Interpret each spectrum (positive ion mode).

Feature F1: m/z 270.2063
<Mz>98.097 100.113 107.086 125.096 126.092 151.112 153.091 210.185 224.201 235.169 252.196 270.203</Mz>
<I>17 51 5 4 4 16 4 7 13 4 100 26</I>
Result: Likely formula C15H27NO3 ([M+H]+, ion C15H28NO3+). Retention time: 484 s.
Peaks: m/z 252.196 C15H26NO2+ loss of H2O | m/z 224.201 C14H26NO+ loss of CH2O2 | m/z 210.185 C13H24NO+ loss of C2H4O2 | m/z 153.091 C9H13O2+ | m/z 151.112 C10H15O+ | m/z 107.086 C8H11+ | m/z 100.113 C6H14N+ | m/z 98.097 C6H12N+
Candidates for C15H27NO3 [M+H]+, with the chance of each: O=C(O)CCCCCCCC(=O)N1CCCCCC1 (in silico): 0.12 | not listed: 0.88

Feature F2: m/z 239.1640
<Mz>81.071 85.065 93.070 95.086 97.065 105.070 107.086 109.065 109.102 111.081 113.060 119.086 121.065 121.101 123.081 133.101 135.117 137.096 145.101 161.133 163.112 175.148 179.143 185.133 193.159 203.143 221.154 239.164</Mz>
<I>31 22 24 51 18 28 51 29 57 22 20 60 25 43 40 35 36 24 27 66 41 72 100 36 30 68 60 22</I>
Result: The ion is C14H23O3+. Retention time: 485 s.
Peaks: m/z 239.164 C14H23O3+ (precursor) | m/z 221.154 C14H21O2+ loss of H2O | m/z 203.143 C14H19O+ loss of 2 H2O | m/z 193.159 C13H21O+ loss of CH2O2 | m/z 185.133 C14H17+ loss of 3 H2O | m/z 179.143 C12H19O+ loss of C2H4O2 | m/z 175.148 C13H19+ loss of CH2O2 + H2O | m/z 163.112 C11H15O+ loss of C3H8O2 | m/z 161.133 C12H17+ loss of C2H6O3 | m/z 145.101 C11H13+ loss of C3H10O3 | m/z 137.096 C9H13O+ | m/z 135.117 C10H15+ | m/z 133.101 C10H13+ | m/z 123.081 C8H11O+ | m/z 121.101 C9H13+ | m/z 121.065 C8H9O+ | m/z 119.086 C9H11+ | m/z 113.060 C6H9O2+ | m/z 111.081 C7H11O+ | m/z 109.102 C8H13+ | m/z 109.065 C7H9O+ | m/z 107.086 C8H11+ | m/z 105.070 C8H9+ | m/z 97.065 C6H9O+ | m/z 95.086 C7H11+ | m/z 93.070 C7H9+ | m/z 85.065 C5H9O+ | m/z 81.071 C6H9+

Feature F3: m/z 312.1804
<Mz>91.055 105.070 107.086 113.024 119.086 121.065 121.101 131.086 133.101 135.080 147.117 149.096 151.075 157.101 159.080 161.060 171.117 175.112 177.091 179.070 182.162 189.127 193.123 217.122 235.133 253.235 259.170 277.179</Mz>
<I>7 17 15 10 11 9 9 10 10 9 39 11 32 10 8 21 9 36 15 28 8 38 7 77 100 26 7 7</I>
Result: The ion is C16H26NO5+. Retention time: 486 s.
Peaks: m/z 235.133 C14H19O3+ loss of C2H7NO2 | m/z 217.122 C14H17O2+ loss of C2H9NO3 | m/z 193.123 C12H17O2+ | m/z 189.127 C13H17O+ | m/z 179.070 C10H11O3+ | m/z 177.091 C11H13O2+ | m/z 175.112 C12H15O+ | m/z 171.117 C13H15+ | m/z 161.060 C10H9O2+ | m/z 159.080 C11H11O+ | m/z 157.101 C12H13+ | m/z 151.075 C9H11O2+ | m/z 149.096 C10H13O+ | m/z 147.117 C11H15+ | m/z 135.080 C9H11O+ | m/z 133.101 C10H13+ | m/z 131.086 C10H11+ | m/z 121.101 C9H13+ | m/z 121.065 C8H9O+ | m/z 119.086 C9H11+ | m/z 113.024 C5H5O3+ | m/z 107.086 C8H11+ | m/z 105.070 C8H9+ | m/z 91.055 C7H7+

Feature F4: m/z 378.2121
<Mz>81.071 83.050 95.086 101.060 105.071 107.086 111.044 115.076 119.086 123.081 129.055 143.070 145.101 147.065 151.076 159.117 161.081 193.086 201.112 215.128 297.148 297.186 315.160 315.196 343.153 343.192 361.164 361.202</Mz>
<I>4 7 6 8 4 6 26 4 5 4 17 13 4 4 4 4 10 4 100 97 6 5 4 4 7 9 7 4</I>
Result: Likely formula C17H28O8 ([M+NH4]+, ion C17H32NO8+). Class: Carboxylic acids and derivatives. Retention time: 488 s.
Peaks: m/z 215.128 C11H19O4+ | m/z 201.112 C10H17O4+ | m/z 161.081 C7H13O4+ | m/z 159.117 C12H15+ | m/z 151.076 C9H11O2+ | m/z 147.065 C6H11O4+ | m/z 145.101 C11H13+ | m/z 143.070 C7H11O3+ | m/z 129.055 C6H9O3+ | m/z 123.081 C8H11O+ | m/z 119.086 C9H11+ | m/z 115.076 C6H11O2+ | m/z 111.044 C6H7O2+ | m/z 107.086 C8H11+ | m/z 105.071 C8H9+ | m/z 101.060 C5H9O2+ | m/z 95.086 C7H11+ | m/z 83.050 C5H7O+ | m/z 81.071 C6H9+

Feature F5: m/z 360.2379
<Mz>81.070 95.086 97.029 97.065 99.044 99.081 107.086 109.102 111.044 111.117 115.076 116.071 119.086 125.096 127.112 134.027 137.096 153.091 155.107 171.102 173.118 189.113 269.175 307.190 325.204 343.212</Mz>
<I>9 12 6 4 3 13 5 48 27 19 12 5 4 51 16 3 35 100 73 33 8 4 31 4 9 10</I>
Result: The ion is C18H34NO6+. Retention time: 489 s.
Peaks: m/z 343.212 C18H31O6+ loss of NH3 | m/z 269.175 C15H25O4+ loss of C3H9NO2 | m/z 173.118 C9H17O3+ | m/z 171.102 C9H15O3+ | m/z 155.107 C9H15O2+ | m/z 153.091 C9H13O2+ | m/z 137.096 C9H13O+ | m/z 127.112 C8H15O+ | m/z 125.096 C8H13O+ | m/z 115.076 C6H11O2+ | m/z 111.117 C8H15+ | m/z 111.044 C6H7O2+ | m/z 109.102 C8H13+ | m/z 107.086 C8H11+ | m/z 99.081 C6H11O+ | m/z 97.065 C6H9O+ | m/z 97.029 C5H5O2+ | m/z 95.086 C7H11+ | m/z 81.070 C6H9+

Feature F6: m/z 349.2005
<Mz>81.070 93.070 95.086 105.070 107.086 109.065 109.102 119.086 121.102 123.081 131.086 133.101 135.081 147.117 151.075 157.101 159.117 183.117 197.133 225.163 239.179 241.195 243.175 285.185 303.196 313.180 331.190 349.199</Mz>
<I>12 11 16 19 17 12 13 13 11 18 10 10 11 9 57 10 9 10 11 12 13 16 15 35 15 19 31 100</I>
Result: No annotation. Retention time: 490 s.

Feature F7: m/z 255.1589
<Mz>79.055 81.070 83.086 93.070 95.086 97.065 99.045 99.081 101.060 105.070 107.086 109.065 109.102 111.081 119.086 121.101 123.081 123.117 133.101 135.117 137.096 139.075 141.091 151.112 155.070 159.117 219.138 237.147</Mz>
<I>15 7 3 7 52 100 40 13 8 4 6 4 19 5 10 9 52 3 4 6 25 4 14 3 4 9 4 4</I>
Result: The ion is C14H23O4+. Retention time: 491 s.
Peaks: m/z 159.117 C12H15+ loss of C2H8O4 | m/z 155.070 C8H11O3+ | m/z 141.091 C8H13O2+ | m/z 139.075 C8H11O2+ | m/z 137.096 C9H13O+ | m/z 135.117 C10H15+ | m/z 123.081 C8H11O+ | m/z 121.101 C9H13+ | m/z 119.086 C9H11+ | m/z 111.081 C7H11O+ | m/z 109.102 C8H13+ | m/z 109.065 C7H9O+ | m/z 107.086 C8H11+ | m/z 105.070 C8H9+ | m/z 101.060 C5H9O2+ | m/z 99.081 C6H11O+ | m/z 99.045 C5H7O2+ | m/z 97.065 C6H9O+ | m/z 95.086 C7H11+ | m/z 93.070 C7H9+ | m/z 81.070 C6H9+ | m/z 79.055 C6H7+

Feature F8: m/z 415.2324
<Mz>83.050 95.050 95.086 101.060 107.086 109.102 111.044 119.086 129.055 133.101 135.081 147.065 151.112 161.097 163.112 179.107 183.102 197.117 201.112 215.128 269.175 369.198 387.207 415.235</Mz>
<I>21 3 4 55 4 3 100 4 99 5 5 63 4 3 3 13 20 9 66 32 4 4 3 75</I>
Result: The ion is C21H35O8+. Retention time: 493 s.
Peaks: m/z 415.235 C21H35O8+ (precursor) | m/z 269.175 C15H25O4+ | m/z 215.128 C11H19O4+ | m/z 201.112 C10H17O4+ | m/z 197.117 C11H17O3+ | m/z 183.102 C10H15O3+ | m/z 179.107 C11H15O2+ | m/z 151.112 C10H15O+ | m/z 147.065 C6H11O4+ | m/z 135.081 C9H11O+ | m/z 133.101 C10H13+ | m/z 129.055 C6H9O3+ | m/z 111.044 C6H7O2+ | m/z 101.060 C5H9O2+ | m/z 95.086 C7H11+ | m/z 83.050 C5H7O+

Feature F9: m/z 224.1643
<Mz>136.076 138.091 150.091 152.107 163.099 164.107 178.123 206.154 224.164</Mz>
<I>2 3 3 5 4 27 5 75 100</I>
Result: Likely formula C13H21NO2 ([M+H]+, ion C13H22NO2+). Retention time: 493 s.
Peaks: m/z 224.164 C13H22NO2+ (precursor) | m/z 206.154 C13H20NO+ loss of H2O | m/z 178.123 C11H16NO+ loss of C2H6O | m/z 164.107 C10H14NO+ loss of C3H8O | m/z 152.107 C9H14NO+ loss of C4H8O

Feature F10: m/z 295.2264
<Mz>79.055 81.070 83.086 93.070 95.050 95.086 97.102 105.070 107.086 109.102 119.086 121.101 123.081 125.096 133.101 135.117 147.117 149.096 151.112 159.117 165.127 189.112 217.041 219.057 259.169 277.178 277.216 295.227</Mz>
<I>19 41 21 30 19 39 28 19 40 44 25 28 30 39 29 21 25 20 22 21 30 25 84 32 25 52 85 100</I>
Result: The ion is C18H31O3+. Retention time: 493 s.
Peaks: m/z 295.227 C18H31O3+ (precursor) | m/z 277.216 C18H29O2+ loss of H2O | m/z 165.127 C11H17O+ | m/z 159.117 C12H15+ | m/z 151.112 C10H15O+ | m/z 149.096 C10H13O+ | m/z 147.117 C11H15+ | m/z 135.117 C10H15+ | m/z 133.101 C10H13+ | m/z 125.096 C8H13O+ | m/z 123.081 C8H11O+ | m/z 121.101 C9H13+ | m/z 119.086 C9H11+ | m/z 109.102 C8H13+ | m/z 107.086 C8H11+ | m/z 105.070 C8H9+ | m/z 97.102 C7H13+ | m/z 95.086 C7H11+ | m/z 95.050 C6H7O+ | m/z 93.070 C7H9+ | m/z 83.086 C6H11+ | m/z 81.070 C6H9+ | m/z 79.055 C6H7+

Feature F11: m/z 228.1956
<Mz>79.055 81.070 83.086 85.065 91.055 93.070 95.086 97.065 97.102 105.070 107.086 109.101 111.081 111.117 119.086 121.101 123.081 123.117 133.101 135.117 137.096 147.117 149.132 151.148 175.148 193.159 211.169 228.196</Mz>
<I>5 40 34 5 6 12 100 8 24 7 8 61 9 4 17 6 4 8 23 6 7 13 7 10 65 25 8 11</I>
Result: The ion is C13H26NO2+. Class: Fatty Acyls. Retention time: 494 s.
Peaks: m/z 228.196 C13H26NO2+ (precursor) | m/z 211.169 C13H23O2+ loss of NH3 | m/z 193.159 C13H21O+ loss of H2O + NH3 | m/z 175.148 C13H19+ loss of 2 H2O + NH3 | m/z 151.148 C11H19+ loss of C2H7NO2 | m/z 149.132 C11H17+ loss of C2H9NO2 | m/z 147.117 C11H15+ loss of C2H11NO2 | m/z 135.117 C10H15+ loss of C3H11NO2 | m/z 133.101 C10H13+ loss of C3H13NO2 | m/z 123.117 C9H15+ | m/z 123.081 C8H11O+ | m/z 121.101 C9H13+ | m/z 119.086 C9H11+ | m/z 111.081 C7H11O+ | m/z 109.101 C8H13+ | m/z 107.086 C8H11+ | m/z 105.070 C8H9+ | m/z 97.102 C7H13+ | m/z 97.065 C6H9O+ | m/z 95.086 C7H11+ | m/z 93.070 C7H9+ | m/z 91.055 C7H7+ | m/z 85.065 C5H9O+ | m/z 83.086 C6H11+ | m/z 81.070 C6H9+ | m/z 79.055 C6H7+

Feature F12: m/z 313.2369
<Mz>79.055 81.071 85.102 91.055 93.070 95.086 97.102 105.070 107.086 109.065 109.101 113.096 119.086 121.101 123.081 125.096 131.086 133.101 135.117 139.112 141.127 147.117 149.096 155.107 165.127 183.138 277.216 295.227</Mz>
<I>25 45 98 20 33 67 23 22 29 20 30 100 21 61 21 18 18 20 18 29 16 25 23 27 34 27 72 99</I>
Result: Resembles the [M+H-H2O]+ spectrum of FA 18:2;O3 (m/z 311.2217); the precursor differs by +H2. That gives C18H33O4+. The link is tentative. Retention time: 494 s.
Peaks: m/z 295.227 C18H31O3+ loss of H2O | m/z 277.216 C18H29O2+ loss of 2 H2O | m/z 165.127 C11H17O+ | m/z 149.096 C10H13O+ | m/z 147.117 C11H15+ | m/z 139.112 C9H15O+ | m/z 135.117 C10H15+ | m/z 133.101 C10H13+ | m/z 131.086 C10H11+ | m/z 125.096 C8H13O+ | m/z 123.081 C8H11O+ | m/z 121.101 C9H13+ | m/z 119.086 C9H11+ | m/z 113.096 C7H13O+ | m/z 109.101 C8H13+ | m/z 109.065 C7H9O+ | m/z 107.086 C8H11+ | m/z 105.070 C8H9+ | m/z 97.102 C7H13+ | m/z 95.086 C7H11+ | m/z 93.070 C7H9+ | m/z 91.055 C7H7+ | m/z 85.102 C6H13+ | m/z 81.071 C6H9+ | m/z 79.055 C6H7+

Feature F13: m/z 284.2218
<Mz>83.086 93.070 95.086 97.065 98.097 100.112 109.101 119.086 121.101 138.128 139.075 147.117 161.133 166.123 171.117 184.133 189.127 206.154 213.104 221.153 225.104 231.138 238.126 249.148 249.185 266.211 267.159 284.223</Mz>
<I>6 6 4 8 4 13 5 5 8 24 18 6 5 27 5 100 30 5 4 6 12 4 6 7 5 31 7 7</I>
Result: The ion is C16H30NO3+. Class: Fatty Acyls. Retention time: 496 s.
Peaks: m/z 284.223 C16H30NO3+ (precursor) | m/z 266.211 C16H28NO2+ loss of H2O | m/z 249.185 C16H25O2+ loss of H2O + NH3 | m/z 221.153 C14H21O2+ loss of C2H9NO | m/z 206.154 C13H20NO+ loss of C3H10O2 | m/z 189.127 C13H17O+ loss of C3H13NO2 | m/z 184.133 C10H18NO2+ | m/z 171.117 C13H15+ | m/z 166.123 C10H16NO+ | m/z 147.117 C11H15+ | m/z 139.075 C8H11O2+ | m/z 138.128 C9H16N+ | m/z 121.101 C9H13+ | m/z 119.086 C9H11+ | m/z 109.101 C8H13+ | m/z 100.112 C6H14N+ | m/z 98.097 C6H12N+ | m/z 97.065 C6H9O+ | m/z 93.070 C7H9+ | m/z 83.086 C6H11+

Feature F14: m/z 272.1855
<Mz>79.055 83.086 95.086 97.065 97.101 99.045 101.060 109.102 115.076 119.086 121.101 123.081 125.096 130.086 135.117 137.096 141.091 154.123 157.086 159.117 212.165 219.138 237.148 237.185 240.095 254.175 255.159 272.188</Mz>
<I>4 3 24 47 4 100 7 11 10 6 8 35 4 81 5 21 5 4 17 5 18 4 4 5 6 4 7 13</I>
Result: The ion is C14H26NO4+. Retention time: 496 s.
Peaks: m/z 272.188 C14H26NO4+ (precursor) | m/z 255.159 C14H23O4+ loss of NH3 | m/z 237.148 C14H21O3+ loss of H2O + NH3 | m/z 212.165 C12H22NO2+ loss of C2H4O2 | m/z 159.117 C12H15+ | m/z 157.086 C8H13O3+ | m/z 141.091 C8H13O2+ | m/z 137.096 C9H13O+ | m/z 135.117 C10H15+ | m/z 123.081 C8H11O+ | m/z 121.101 C9H13+ | m/z 119.086 C9H11+ | m/z 115.076 C6H11O2+ | m/z 109.102 C8H13+ | m/z 101.060 C5H9O2+ | m/z 99.045 C5H7O2+ | m/z 97.065 C6H9O+ | m/z 95.086 C7H11+

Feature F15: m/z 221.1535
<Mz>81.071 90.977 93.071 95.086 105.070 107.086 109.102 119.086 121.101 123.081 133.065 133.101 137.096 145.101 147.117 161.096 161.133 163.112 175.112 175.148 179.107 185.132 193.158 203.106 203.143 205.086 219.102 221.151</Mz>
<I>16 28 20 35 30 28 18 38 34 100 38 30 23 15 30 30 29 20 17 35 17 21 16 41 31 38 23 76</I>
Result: The ion is C14H21O2+. Retention time: 496 s.
Peaks: m/z 203.143 C14H19O+ loss of H2O | m/z 185.132 C14H17+ loss of 2 H2O | m/z 179.107 C11H15O2+ loss of C3H6 | m/z 175.148 C13H19+ loss of CH2O2 | m/z 175.112 C12H15O+ loss of C2H6O | m/z 163.112 C11H15O+ loss of C3H6O | m/z 161.133 C12H17+ loss of C2H4O2 | m/z 161.096 C11H13O+ loss of C3H8O | m/z 147.117 C11H15+ loss of C3H6O2 | m/z 145.101 C11H13+ loss of C3H8O2 | m/z 137.096 C9H13O+ loss of C5H8O | m/z 133.101 C10H13+ loss of C4H8O2 | m/z 133.065 C9H9O+ loss of C5H12O | m/z 123.081 C8H11O+ loss of C6H10O | m/z 121.101 C9H13+ | m/z 119.086 C9H11+ | m/z 109.102 C8H13+ | m/z 107.086 C8H11+ | m/z 105.070 C8H9+ | m/z 95.086 C7H11+ | m/z 93.071 C7H9+ | m/z 81.071 C6H9+

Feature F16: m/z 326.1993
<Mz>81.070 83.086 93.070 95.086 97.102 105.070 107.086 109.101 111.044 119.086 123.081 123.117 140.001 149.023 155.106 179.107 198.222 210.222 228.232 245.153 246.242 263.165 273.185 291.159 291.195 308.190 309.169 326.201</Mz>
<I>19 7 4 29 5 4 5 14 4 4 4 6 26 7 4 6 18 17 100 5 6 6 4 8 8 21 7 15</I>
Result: Likely formula C14H31NO5S ([M+H]+, ion C14H32NO5S+). Retention time: 497 s.
Peaks: m/z 326.201 C14H32NO5S+ (precursor) | m/z 308.190 C14H30NO4S+ loss of H2O | m/z 228.232 C14H30NO+ loss of H2O4S | m/z 198.222 C13H28N+ | m/z 179.107 C11H15O2+ | m/z 155.106 C9H15O2+ | m/z 140.001 C2H6NO4S+ | m/z 123.117 C9H15+ | m/z 123.081 C8H11O+ | m/z 119.086 C9H11+ | m/z 111.044 C6H7O2+ | m/z 109.101 C8H13+ | m/z 107.086 C8H11+ | m/z 105.070 C8H9+ | m/z 97.102 C7H13+ | m/z 95.086 C7H11+ | m/z 93.070 C7H9+ | m/z 83.086 C6H11+ | m/z 81.070 C6H9+
Candidates for C14H31NO5S [M+H]+, with the chance of each: CCCCCCCCCCCC(O)C(N)COS(=O)(=O)O (in silico): 0.14 | not listed: 0.86

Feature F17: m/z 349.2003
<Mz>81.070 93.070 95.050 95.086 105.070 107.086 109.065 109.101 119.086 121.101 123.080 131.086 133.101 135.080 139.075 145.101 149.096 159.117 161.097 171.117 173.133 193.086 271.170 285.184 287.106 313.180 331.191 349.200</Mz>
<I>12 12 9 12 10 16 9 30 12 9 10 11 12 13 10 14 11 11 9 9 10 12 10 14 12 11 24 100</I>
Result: The ion is C20H29O5+. Retention time: 499 s.
Peaks: m/z 349.200 C20H29O5+ (precursor) | m/z 331.191 C20H27O4+ loss of H2O | m/z 313.180 C20H25O3+ loss of 2 H2O | m/z 271.170 C18H23O2+ loss of C2H6O3 | m/z 193.086 C11H13O3+ | m/z 173.133 C13H17+ | m/z 171.117 C13H15+ | m/z 161.097 C11H13O+ | m/z 159.117 C12H15+ | m/z 149.096 C10H13O+ | m/z 145.101 C11H13+ | m/z 139.075 C8H11O2+ | m/z 135.080 C9H11O+ | m/z 133.101 C10H13+ | m/z 131.086 C10H11+ | m/z 123.080 C8H11O+ | m/z 121.101 C9H13+ | m/z 119.086 C9H11+ | m/z 109.101 C8H13+ | m/z 109.065 C7H9O+ | m/z 107.086 C8H11+ | m/z 105.070 C8H9+ | m/z 95.086 C7H11+ | m/z 95.050 C6H7O+ | m/z 93.070 C7H9+ | m/z 81.070 C6H9+

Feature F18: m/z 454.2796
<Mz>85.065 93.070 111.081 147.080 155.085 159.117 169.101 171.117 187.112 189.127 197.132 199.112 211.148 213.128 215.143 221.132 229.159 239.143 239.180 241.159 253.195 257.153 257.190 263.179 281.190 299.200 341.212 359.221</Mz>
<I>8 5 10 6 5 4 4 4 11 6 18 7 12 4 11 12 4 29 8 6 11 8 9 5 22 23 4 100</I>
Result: Likely formula C24H36O7 ([M+NH4]+, ion C24H40NO7+). Retention time: 500 s.
Peaks: m/z 359.221 C22H31O4+ loss of C2H9NO3 | m/z 257.190 C18H25O+ | m/z 241.159 C17H21O+ | m/z 239.180 C18H23+ | m/z 239.143 C17H19O+ | m/z 221.132 C17H17+ | m/z 215.143 C15H19O+ | m/z 211.148 C16H19+ | m/z 199.112 C14H15O+ | m/z 197.132 C15H17+ | m/z 189.127 C13H17O+ | m/z 187.112 C13H15O+ | m/z 159.117 C12H15+ | m/z 155.085 C12H11+ | m/z 147.080 C10H11O+ | m/z 111.081 C7H11O+ | m/z 93.070 C7H9+ | m/z 85.065 C5H9O+

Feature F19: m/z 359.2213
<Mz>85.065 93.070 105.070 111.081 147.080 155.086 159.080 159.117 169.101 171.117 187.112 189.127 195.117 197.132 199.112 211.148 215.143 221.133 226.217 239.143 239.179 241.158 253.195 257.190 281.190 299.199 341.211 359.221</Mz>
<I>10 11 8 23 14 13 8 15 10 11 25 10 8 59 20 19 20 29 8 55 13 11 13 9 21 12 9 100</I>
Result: The ion is C22H31O4+. Retention time: 501 s.
Peaks: m/z 359.221 C22H31O4+ (precursor) | m/z 341.211 C22H29O3+ loss of H2O | m/z 281.190 C20H25O+ loss of C2H6O3 | m/z 257.190 C18H25O+ | m/z 253.195 C19H25+ | m/z 241.158 C17H21O+ | m/z 239.143 C17H19O+ | m/z 215.143 C15H19O+ | m/z 211.148 C16H19+ | m/z 199.112 C14H15O+ | m/z 197.132 C15H17+ | m/z 195.117 C15H15+ | m/z 189.127 C13H17O+ | m/z 187.112 C13H15O+ | m/z 171.117 C13H15+ | m/z 169.101 C13H13+ | m/z 159.117 C12H15+ | m/z 159.080 C11H11O+ | m/z 155.086 C12H11+ | m/z 147.080 C10H11O+ | m/z 111.081 C7H11O+ | m/z 105.070 C8H9+ | m/z 93.070 C7H9+ | m/z 85.065 C5H9O+

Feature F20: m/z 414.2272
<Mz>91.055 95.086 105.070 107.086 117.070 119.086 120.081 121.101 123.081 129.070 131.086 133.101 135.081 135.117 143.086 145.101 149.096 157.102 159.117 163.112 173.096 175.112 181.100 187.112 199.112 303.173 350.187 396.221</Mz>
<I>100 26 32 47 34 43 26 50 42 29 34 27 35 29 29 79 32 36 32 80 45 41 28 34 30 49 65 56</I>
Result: The ion is C24H32NO5+. Retention time: 502 s.
Peaks: m/z 199.112 C14H15O+ | m/z 187.112 C13H15O+ | m/z 175.112 C12H15O+ | m/z 173.096 C12H13O+ | m/z 163.112 C11H15O+ | m/z 159.117 C12H15+ | m/z 157.102 C12H13+ | m/z 149.096 C10H13O+ | m/z 145.101 C11H13+ | m/z 143.086 C11H11+ | m/z 135.117 C10H15+ | m/z 135.081 C9H11O+ | m/z 133.101 C10H13+ | m/z 131.086 C10H11+ | m/z 129.070 C10H9+ | m/z 123.081 C8H11O+ | m/z 121.101 C9H13+ | m/z 120.081 C8H10N+ | m/z 119.086 C9H11+ | m/z 117.070 C9H9+ | m/z 107.086 C8H11+ | m/z 105.070 C8H9+ | m/z 95.086 C7H11+ | m/z 91.055 C7H7+

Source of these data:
Source given for the study: environmental samples
Mass spectrometer: Q Exactive
Preparation in this study: Seawater (400 mL) solid phase extraction on PPL cartridges, eluted with 100% methanol; reverse phase C18 LC-MS/MS on Q Exactive.
Extract: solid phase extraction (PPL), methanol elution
Material: seawater dissolved organic matter
Depth (m): 15
Setting: nearshore
Method: C18 reverse phase, Q Exactive
Project: DOM samples from Aruba 2019
